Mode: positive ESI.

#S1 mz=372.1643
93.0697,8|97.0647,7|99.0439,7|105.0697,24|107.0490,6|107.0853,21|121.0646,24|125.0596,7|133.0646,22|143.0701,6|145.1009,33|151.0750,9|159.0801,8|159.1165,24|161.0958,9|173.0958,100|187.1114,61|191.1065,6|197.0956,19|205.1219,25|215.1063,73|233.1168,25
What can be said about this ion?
Ion C17H26NO8+, likely [M+NH4]+ of C17H22O8; structure open. RT = 6.8 min.
Peak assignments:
m/z 93.0697 C7H9+
m/z 97.0647 C6H9O+
m/z 99.0439 C5H7O2+
m/z 105.0697 C8H9+
m/z 107.0490 C7H7O+
m/z 107.0853 C8H11+
m/z 121.0646 C8H9O+
m/z 125.0596 C7H9O2+
m/z 133.0646 C9H9O+
m/z 143.0701 C7H11O3+
m/z 145.1009 C11H13+
m/z 151.0750 C9H11O2+
m/z 159.0801 C11H11O+
m/z 159.1165 C12H15+
m/z 161.0958 C11H13O+
m/z 173.0958 C12H13O+
m/z 187.1114 C13H15O+
m/z 191.1065 C12H15O2+
m/z 197.0956 C14H13O+
m/z 205.1219 C13H17O2+
m/z 215.1063 C14H15O2+
m/z 233.1168 C14H17O3+

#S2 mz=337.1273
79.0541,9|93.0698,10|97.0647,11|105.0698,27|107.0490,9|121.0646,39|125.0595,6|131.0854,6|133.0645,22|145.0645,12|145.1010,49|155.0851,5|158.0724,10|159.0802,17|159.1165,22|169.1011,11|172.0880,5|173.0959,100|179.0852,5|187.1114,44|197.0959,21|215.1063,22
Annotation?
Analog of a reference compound (C=C(C)C(=O)OC1CC(C)(O)C(=O)CC(O)C(C)=CC2OC(=O)C(=C)C21); mass difference -28.0313, -C2H4. That gives C17H20O7 ([M+H]+). Treat the relationship as a lead only. RT = 5.7 min.
Peak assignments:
m/z 79.0541 C6H7+
m/z 93.0698 C7H9+
m/z 97.0647 C6H9O+
m/z 105.0698 C8H9+
m/z 107.0490 C7H7O+
m/z 121.0646 C8H9O+
m/z 131.0854 C10H11+
m/z 133.0645 C9H9O+
m/z 145.0645 C10H9O+
m/z 145.1010 C11H13+
m/z 155.0851 C12H11+
m/z 159.0802 C11H11O+
m/z 159.1165 C12H15+
m/z 169.1011 C13H13+
m/z 173.0959 C12H13O+
m/z 187.1114 C13H15O+
m/z 197.0959 C14H13O+
m/z 215.1063 C14H15O2+

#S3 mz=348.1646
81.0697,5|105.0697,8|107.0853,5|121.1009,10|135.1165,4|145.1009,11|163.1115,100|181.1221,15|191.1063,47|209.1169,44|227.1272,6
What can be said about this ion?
Ion C15H26NO8+, likely [M+NH4]+ of C15H22O8; structure open. RT = 6.4 min.
Peak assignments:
m/z 81.0697 C6H9+
m/z 105.0697 C8H9+
m/z 107.0853 C8H11+
m/z 121.1009 C9H13+
m/z 135.1165 C10H15+
m/z 145.1009 C11H13+
m/z 163.1115 C11H15O+
m/z 181.1221 C11H17O2+
m/z 191.1063 C12H15O2+
m/z 209.1169 C12H17O3+
m/z 227.1272 C12H19O4+

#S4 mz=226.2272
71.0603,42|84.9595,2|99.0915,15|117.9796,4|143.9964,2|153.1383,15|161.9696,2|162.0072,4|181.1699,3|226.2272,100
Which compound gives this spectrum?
Ion C13H28N3+, likely [M+H]+ of C13H27N3; structure open. Class: Organonitrogen compounds. RT = 6.1 min.
Candidates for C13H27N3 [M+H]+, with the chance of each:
2-cyclohexyl-1,1-diethyl-3,3-dimethylguanidine, CCN(CC)C(=NC1CCCCC1)N(C)C (0.41)
other (0.59)
Peak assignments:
m/z 71.0603 C3H7N2+
m/z 99.0915 C5H11N2+
m/z 153.1383 C9H17N2+ (loss of C4H11N)
m/z 181.1699 C11H21N2+ (loss of C2H7N)
m/z 226.2272 precursor

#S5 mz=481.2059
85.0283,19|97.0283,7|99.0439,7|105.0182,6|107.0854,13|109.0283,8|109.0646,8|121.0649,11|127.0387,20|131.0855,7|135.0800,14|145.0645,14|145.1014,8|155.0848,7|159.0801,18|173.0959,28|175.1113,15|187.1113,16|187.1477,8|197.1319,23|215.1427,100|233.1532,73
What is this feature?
Composition C24H33O10+; not identified further. Class: Prenol lipids. RT = 6.4 min.
Peak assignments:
m/z 85.0283 C4H5O2+
m/z 97.0283 C5H5O2+
m/z 99.0439 C5H7O2+
m/z 105.0182 C3H5O4+
m/z 107.0854 C8H11+
m/z 109.0283 C6H5O2+
m/z 109.0646 C7H9O+
m/z 121.0649 C8H9O+
m/z 127.0387 C6H7O3+
m/z 131.0855 C10H11+
m/z 135.0800 C9H11O+
m/z 145.0645 C10H9O+
m/z 145.1014 C11H13+
m/z 155.0848 C12H11+
m/z 159.0801 C11H11O+
m/z 173.0959 C12H13O+
m/z 175.1113 C12H15O+
m/z 187.1113 C13H15O+
m/z 187.1477 C14H19+
m/z 197.1319 C15H17+
m/z 215.1427 C15H19O+
m/z 233.1532 C15H21O2+

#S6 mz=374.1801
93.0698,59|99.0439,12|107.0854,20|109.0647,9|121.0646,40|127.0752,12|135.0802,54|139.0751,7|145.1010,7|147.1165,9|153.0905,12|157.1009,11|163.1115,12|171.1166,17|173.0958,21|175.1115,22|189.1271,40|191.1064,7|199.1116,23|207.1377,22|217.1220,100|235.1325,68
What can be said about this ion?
Ion C17H28NO8+, likely [M+NH4]+ of C17H24O8; structure open. RT = 6.9 min.
Peak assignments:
m/z 93.0698 C7H9+
m/z 99.0439 C5H7O2+
m/z 107.0854 C8H11+
m/z 109.0647 C7H9O+
m/z 121.0646 C8H9O+
m/z 127.0752 C7H11O2+
m/z 135.0802 C9H11O+
m/z 139.0751 C8H11O2+
m/z 145.1010 C11H13+
m/z 147.1165 C11H15+
m/z 153.0905 C9H13O2+
m/z 157.1009 C12H13+
m/z 163.1115 C11H15O+
m/z 171.1166 C13H15+
m/z 173.0958 C12H13O+
m/z 175.1115 C12H15O+
m/z 189.1271 C13H17O+
m/z 191.1064 C12H15O2+
m/z 199.1116 C14H15O+
m/z 207.1377 C13H19O2+
m/z 217.1220 C14H17O2+
m/z 235.1325 C14H19O3+

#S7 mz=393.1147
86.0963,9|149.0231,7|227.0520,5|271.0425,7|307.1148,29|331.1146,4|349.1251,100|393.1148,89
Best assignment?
Ion C17H22NaO9+, likely [M+Na]+ of C17H22O9; structure open. RT = 5.5 min.
Peak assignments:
m/z 149.0231 C8H5O3+
m/z 227.0520 C8H12NaO6+
m/z 271.0425 C9H12NaO8+
m/z 307.1148 C14H20NaO6+ (loss of C3H2O3)
m/z 331.1146 C16H20NaO6+ (loss of CH2O3)
m/z 349.1251 C16H22NaO7+ (loss of CO2)
m/z 393.1148 precursor

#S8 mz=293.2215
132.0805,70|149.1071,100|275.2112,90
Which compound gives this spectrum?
Ion C17H29N2O2+, likely [M+H]+ of C17H28N2O2; structure open. RT = 5.9 min.
Candidates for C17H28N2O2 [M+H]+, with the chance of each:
CCCCCCCC(=O)NCCCC(O)c1cccnc1 (in silico) (0.20)
other (0.80)
Peak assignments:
m/z 132.0805 C9H10N+
m/z 149.1071 C9H13N2+
m/z 275.2112 C17H27N2O+ (loss of H2O)

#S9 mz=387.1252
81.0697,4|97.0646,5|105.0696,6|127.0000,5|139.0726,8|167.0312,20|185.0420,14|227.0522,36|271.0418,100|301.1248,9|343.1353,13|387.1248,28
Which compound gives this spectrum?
Ion C15H24NaO10+, likely [M+Na]+ of C15H24O10; structure open. RT = 5.7 min.
Candidates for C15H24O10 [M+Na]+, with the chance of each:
CCCCCC(=O)OC1OC(COC(=O)CC(=O)O)C(O)C(O)C1O (in silico) (0.17)
other (0.83)
Peak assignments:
m/z 81.0697 C6H9+
m/z 97.0646 C6H9O+
m/z 105.0696 C8H9+
m/z 127.0000 C3H4NaO4+
m/z 139.0726 C6H12NaO2+
m/z 167.0312 C6H8NaO4+
m/z 185.0420 C6H10NaO5+
m/z 227.0522 C8H12NaO6+
m/z 271.0418 C9H12NaO8+
m/z 301.1248 C12H22NaO7+ (loss of C3H2O3)
m/z 343.1353 C14H24NaO8+ (loss of CO2)
m/z 387.1248 precursor

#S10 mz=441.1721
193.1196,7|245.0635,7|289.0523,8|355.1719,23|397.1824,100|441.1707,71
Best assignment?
Ion C19H30NaO10+, likely [M+Na]+ of C19H30O10; structure open. RT = 5.9 min.
Peak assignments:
m/z 193.1196 C10H18NaO2+
m/z 245.0635 C8H14NaO7+
m/z 289.0523 C9H14NaO9+
m/z 355.1719 C16H28NaO7+ (loss of C3H2O3)
m/z 397.1824 C18H30NaO8+ (loss of CO2)
m/z 441.1707 precursor

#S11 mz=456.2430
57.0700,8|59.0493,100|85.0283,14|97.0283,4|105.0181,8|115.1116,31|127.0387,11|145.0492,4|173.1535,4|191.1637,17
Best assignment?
Ion C19H38NO11+, likely [M+NH4]+ of C19H34O11; structure open. RT = 6.4 min.
Peak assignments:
m/z 57.0700 C4H9+
m/z 59.0493 C3H7O+
m/z 85.0283 C4H5O2+
m/z 97.0283 C5H5O2+
m/z 105.0181 C3H5O4+
m/z 115.1116 C7H15O+
m/z 127.0387 C6H7O3+
m/z 145.0492 C6H9O4+
m/z 173.1535 C10H21O2+
m/z 191.1637 C10H23O3+

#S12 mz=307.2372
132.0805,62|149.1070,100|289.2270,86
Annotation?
Ion C18H31N2O2+, likely [M+H]+ of C18H30N2O2; structure open. RT = 6.4 min.
Candidates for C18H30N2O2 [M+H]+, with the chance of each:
CC(C)CCCCCC(=O)NCCCC(O)c1cccnc1 (in silico) (0.16)
CCCCCCCCC(=O)NCCCC(O)c1cccnc1 (in silico) (0.03)
other (0.81)
Peak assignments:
m/z 132.0805 C9H10N+
m/z 149.1070 C9H13N2+
m/z 289.2270 C18H29N2O+ (loss of H2O)

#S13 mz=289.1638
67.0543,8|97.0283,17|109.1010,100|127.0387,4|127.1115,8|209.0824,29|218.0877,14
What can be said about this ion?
Composition C14H25O6+; not identified further. RT = 5.7 min.
Peak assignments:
m/z 67.0543 C5H7+
m/z 97.0283 C5H5O2+
m/z 109.1010 C8H13+
m/z 127.0387 C6H7O3+
m/z 127.1115 C8H15O+

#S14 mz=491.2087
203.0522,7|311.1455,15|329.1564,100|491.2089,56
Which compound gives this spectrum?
Ion C20H36NaO12+, likely [M+Na]+ of C20H36O12; structure open. RT = 5.6 min.
Peak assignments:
m/z 203.0522 C6H12NaO6+
m/z 311.1455 C14H24NaO6+
m/z 329.1564 C14H26NaO7+
m/z 491.2089 precursor

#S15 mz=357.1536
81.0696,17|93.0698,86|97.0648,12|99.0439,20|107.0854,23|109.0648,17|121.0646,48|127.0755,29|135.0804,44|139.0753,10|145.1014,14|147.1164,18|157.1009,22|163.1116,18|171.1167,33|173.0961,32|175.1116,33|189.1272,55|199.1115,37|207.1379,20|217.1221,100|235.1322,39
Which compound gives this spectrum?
Ion C17H25O8+, likely [M+H]+ of C17H24O8; structure open. RT = 7.0 min.
Peak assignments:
m/z 81.0696 C6H9+
m/z 93.0698 C7H9+
m/z 97.0648 C6H9O+
m/z 99.0439 C5H7O2+
m/z 107.0854 C8H11+
m/z 109.0648 C7H9O+
m/z 121.0646 C8H9O+
m/z 127.0755 C7H11O2+
m/z 135.0804 C9H11O+
m/z 139.0753 C8H11O2+
m/z 145.1014 C11H13+
m/z 147.1164 C11H15+
m/z 157.1009 C12H13+
m/z 163.1116 C11H15O+
m/z 171.1167 C13H15+
m/z 173.0961 C12H13O+
m/z 175.1116 C12H15O+
m/z 189.1272 C13H17O+
m/z 199.1115 C14H15O+
m/z 207.1379 C13H19O2+
m/z 217.1221 C14H17O2+
m/z 235.1322 C14H19O3+

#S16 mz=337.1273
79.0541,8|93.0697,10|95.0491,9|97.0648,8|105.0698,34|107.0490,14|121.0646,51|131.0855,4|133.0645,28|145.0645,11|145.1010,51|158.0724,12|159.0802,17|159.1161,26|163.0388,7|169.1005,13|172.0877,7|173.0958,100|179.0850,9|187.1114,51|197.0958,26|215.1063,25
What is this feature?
Ion C17H21O7+, likely [M+H]+ of C17H20O7; structure open. RT = 6.8 min.
Peak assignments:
m/z 79.0541 C6H7+
m/z 93.0697 C7H9+
m/z 95.0491 C6H7O+
m/z 97.0648 C6H9O+
m/z 105.0698 C8H9+
m/z 107.0490 C7H7O+
m/z 121.0646 C8H9O+
m/z 131.0855 C10H11+
m/z 133.0645 C9H9O+
m/z 145.0645 C10H9O+
m/z 145.1010 C11H13+
m/z 158.0724 C11H10O+•
m/z 159.0802 C11H11O+
m/z 159.1161 C12H15+
m/z 163.0388 C9H7O3+
m/z 169.1005 C13H13+
m/z 173.0958 C12H13O+
m/z 179.0850 C14H11+
m/z 187.1114 C13H15O+
m/z 197.0958 C14H13O+
m/z 215.1063 C14H15O2+

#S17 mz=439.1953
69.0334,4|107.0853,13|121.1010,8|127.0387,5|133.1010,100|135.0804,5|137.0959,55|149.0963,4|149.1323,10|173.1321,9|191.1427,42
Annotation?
Composition C22H31O9+; not identified further. RT = 5.8 min.
Peak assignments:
m/z 69.0334 C4H5O+
m/z 107.0853 C8H11+
m/z 121.1010 C9H13+
m/z 127.0387 C6H7O3+
m/z 133.1010 C10H13+
m/z 135.0804 C9H11O+
m/z 137.0959 C9H13O+
m/z 149.0963 C10H13O+
m/z 149.1323 C11H17+
m/z 173.1321 C13H17+
m/z 191.1427 C13H19O+

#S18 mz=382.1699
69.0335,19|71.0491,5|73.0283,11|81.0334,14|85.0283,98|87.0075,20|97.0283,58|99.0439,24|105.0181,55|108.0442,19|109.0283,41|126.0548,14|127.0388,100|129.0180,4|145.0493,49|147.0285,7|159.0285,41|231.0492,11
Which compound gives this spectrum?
Ion C15H28NO10+, likely [M+NH4]+ of C15H24O10; structure open. RT = 5.7 min.
Candidates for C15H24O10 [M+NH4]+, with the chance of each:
CCCCCC(=O)OC1OC(COC(=O)CC(=O)O)C(O)C(O)C1O (in silico) (0.20)
other (0.80)
Peak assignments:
m/z 69.0335 C4H5O+
m/z 71.0491 C4H7O+
m/z 73.0283 C3H5O2+
m/z 81.0334 C5H5O+
m/z 85.0283 C4H5O2+
m/z 87.0075 C3H3O3+
m/z 97.0283 C5H5O2+
m/z 99.0439 C5H7O2+
m/z 105.0181 C3H5O4+
m/z 109.0283 C6H5O2+
m/z 127.0388 C6H7O3+
m/z 129.0180 C5H5O4+
m/z 145.0493 C6H9O4+
m/z 147.0285 C5H7O5+
m/z 159.0285 C6H7O5+

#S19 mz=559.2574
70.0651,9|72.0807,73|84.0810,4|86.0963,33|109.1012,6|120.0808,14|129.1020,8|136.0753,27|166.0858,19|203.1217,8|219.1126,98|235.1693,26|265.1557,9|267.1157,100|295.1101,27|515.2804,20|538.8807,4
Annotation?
Ion C28H39N4O6S+, likely [M+H]+ of C28H38N4O6S; structure open. Class: Carboxylic acids and derivatives. RT = 5.6 min.
Candidates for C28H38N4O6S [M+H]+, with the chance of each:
CSCCC(NC(=O)C(N)Cc1ccc(O)cc1)C(=O)NC(C(=O)NC(Cc1ccccc1)C(=O)O)C(C)C (in silico) (0.18)
other (0.82)
Peak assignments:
m/z 70.0651 C4H8N+
m/z 72.0807 C4H10N+
m/z 84.0810 C5H10N+
m/z 86.0963 C5H12N+
m/z 109.1012 C8H13+
m/z 120.0808 C8H10N+
m/z 129.1020 C6H13N2O+
m/z 136.0753 C8H10NO+
m/z 166.0858 C9H12NO2+
m/z 203.1217 C9H19N2OS+
m/z 219.1126 C12H15N2O2+
m/z 235.1693 C15H23O2+
m/z 295.1101 C14H19N2O3S+

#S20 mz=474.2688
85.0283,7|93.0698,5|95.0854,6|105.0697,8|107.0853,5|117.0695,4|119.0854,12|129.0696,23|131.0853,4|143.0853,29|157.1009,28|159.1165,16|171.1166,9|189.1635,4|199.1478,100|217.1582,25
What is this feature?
Ion C23H40NO9+, likely [M+NH4]+ of C23H36O9; structure open. RT = 5.7 min.
Peak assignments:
m/z 85.0283 C4H5O2+
m/z 93.0698 C7H9+
m/z 95.0854 C7H11+
m/z 105.0697 C8H9+
m/z 107.0853 C8H11+
m/z 117.0695 C9H9+
m/z 119.0854 C9H11+
m/z 129.0696 C10H9+
m/z 131.0853 C10H11+
m/z 143.0853 C11H11+
m/z 157.1009 C12H13+
m/z 159.1165 C12H15+
m/z 171.1166 C13H15+
m/z 189.1635 C14H21+
m/z 199.1478 C15H19+
m/z 217.1582 C15H21O+

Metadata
Organism: Nicotiana benthamiana
Acquired on: Q Exactive
Preparation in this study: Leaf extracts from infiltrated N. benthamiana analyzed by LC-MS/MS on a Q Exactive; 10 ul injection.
Treatment: no labeled substrate
Genotype: expressing PmSPS2
Material: leaf
Title: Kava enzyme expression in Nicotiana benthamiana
